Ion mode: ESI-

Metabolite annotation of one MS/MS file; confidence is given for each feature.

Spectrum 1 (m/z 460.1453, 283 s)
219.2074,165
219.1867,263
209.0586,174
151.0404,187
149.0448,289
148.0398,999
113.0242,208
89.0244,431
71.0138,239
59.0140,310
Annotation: Ion C19H26NO12-, likely [M-H]- of C19H27NO12; structure open.
Peak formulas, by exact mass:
151.0404 C8H7O3-
148.0398 C8H6NO2-
113.0242 C5H5O3-
89.0244 C3H5O3-
71.0138 C3H3O2-
59.0140 C2H3O2-
Ranked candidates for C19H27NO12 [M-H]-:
N#CC=C1C=CC(O)C(O)C1OC1OC(COC2OCC(O)C(O)C2O)C(O)C(O)C1O (in silico), p=8%
N#CC=C1C=CC(O)C(O)C1OC1OC(CO)C(O)C(O)C1OC1OCC(O)C(O)C1O (in silico), p=6%
N#CC=C1C=CC(O)C(O)C1OC1OC(CO)C(OC2OCC(O)C(O)C2O)C(O)C1O (in silico), p=3%
none of these, p=83%

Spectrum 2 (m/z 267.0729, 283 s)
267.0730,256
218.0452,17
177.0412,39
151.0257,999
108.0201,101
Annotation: Ion C10H11N4O5-, likely [M-H]- of C10H12N4O5; structure open. Likely class: Purine nucleosides.
Peak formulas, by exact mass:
267.0730 C10H11N4O5- (precursor)
151.0257 C5H3N4O2- loss of C5H8O3
108.0201 C4H2N3O- loss of C6H9NO4
Ranked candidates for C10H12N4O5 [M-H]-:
O=c1[nH]c(=O)c2ncn(C3CC(O)C(CO)O3)c2[nH]1, p=14%
xanthosine, O=c1nc(O)c2c(ncn2C2CC(O)C(CO)O2)[nH]1, p=11%
O=c1[nH]c2ncn(C3CC(O)C(CO)O3)c(=O)c2[nH]1, p=4%
none of these, p=71%

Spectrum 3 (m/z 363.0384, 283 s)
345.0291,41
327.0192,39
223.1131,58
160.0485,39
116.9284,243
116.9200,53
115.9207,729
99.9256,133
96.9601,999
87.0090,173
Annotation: Unassigned.

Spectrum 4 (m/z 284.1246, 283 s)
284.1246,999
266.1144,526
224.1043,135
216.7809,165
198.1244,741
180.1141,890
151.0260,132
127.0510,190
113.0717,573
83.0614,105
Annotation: Ion formula C12H18N3O5-; adduct and structure open. Likely class: Carboxylic acids and derivatives.
Peak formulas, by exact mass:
284.1246 C12H18N3O5- (precursor)
266.1144 C12H16N3O4- loss of H2O
224.1043 C10H14N3O3- loss of C2H4O2
198.1244 C9H16N3O2- loss of C3H2O3
180.1141 C9H14N3O- loss of C3H4O4
127.0510 C5H7N2O2- loss of C7H11NO3
113.0717 C5H9N2O- loss of C7H9NO4
83.0614 C4H7N2-

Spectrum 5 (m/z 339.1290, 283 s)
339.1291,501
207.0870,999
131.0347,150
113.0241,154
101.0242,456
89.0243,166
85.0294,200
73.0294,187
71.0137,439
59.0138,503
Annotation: Ion formula C13H23O10-; adduct and structure open. Likely class: Organooxygen compounds.
Peak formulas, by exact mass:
339.1291 C13H23O10- (precursor)
207.0870 C8H15O6- loss of C5H8O4
131.0347 C5H7O4-
113.0241 C5H5O3-
101.0242 C4H5O3-
89.0243 C3H5O3-
85.0294 C4H5O2-
73.0294 C3H5O2-
71.0137 C3H3O2-
59.0138 C2H3O2-

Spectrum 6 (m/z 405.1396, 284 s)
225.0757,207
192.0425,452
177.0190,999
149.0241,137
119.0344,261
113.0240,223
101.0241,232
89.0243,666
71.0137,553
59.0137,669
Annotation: Ion formula C17H25O11-; adduct and structure open.
Peak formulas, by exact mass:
225.0757 C11H13O5- loss of C6H12O6
192.0425 C10H8O4-•
177.0190 C9H5O4-
149.0241 C8H5O3-
119.0344 C4H7O4-
113.0240 C5H5O3-
101.0241 C4H5O3-
89.0243 C3H5O3-
71.0137 C3H3O2-
59.0137 C2H3O2-

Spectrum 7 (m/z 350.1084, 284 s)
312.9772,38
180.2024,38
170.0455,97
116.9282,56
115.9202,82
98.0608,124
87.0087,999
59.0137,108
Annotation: Ion C13H20NO10-, likely [M-H]- of C13H21NO10; structure open. Likely class: Organooxygen compounds.
Peak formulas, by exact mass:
170.0455 C7H8NO4- loss of C6H12O6
98.0608 C5H8NO-
87.0087 C3H3O3-
59.0137 C2H3O2-
Ranked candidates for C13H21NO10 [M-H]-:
N-Acetyl-9-O-acetylneuraminic acid, CC(=O)NC1C(O)CC(O)(C(=O)O)OC1C(O)C(O)COC(C)=O, p=47%
7-O-Acetyl-N-acetylneuraminic acid, CC(=O)NC1C(O)CC(O)(C(=O)O)OC1C(OC(C)=O)C(O)CO, p=10%
CC(=O)NC(C(O)CC(=O)C(=O)O)C(O)C(O)C(O)COC(C)=O, p=5%
CC(=O)NC1C(O)CC(O)(C(=O)O)OC1C(O)C(CO)OC(C)=O, p=4%
CC(=O)NC1C(OC(C)=O)CC(O)(C(=O)O)OC1C(O)C(O)CO, p=3%
none of these, p=31%

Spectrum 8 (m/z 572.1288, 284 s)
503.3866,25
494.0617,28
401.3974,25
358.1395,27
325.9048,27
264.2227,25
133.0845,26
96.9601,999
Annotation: No confident match or formula.
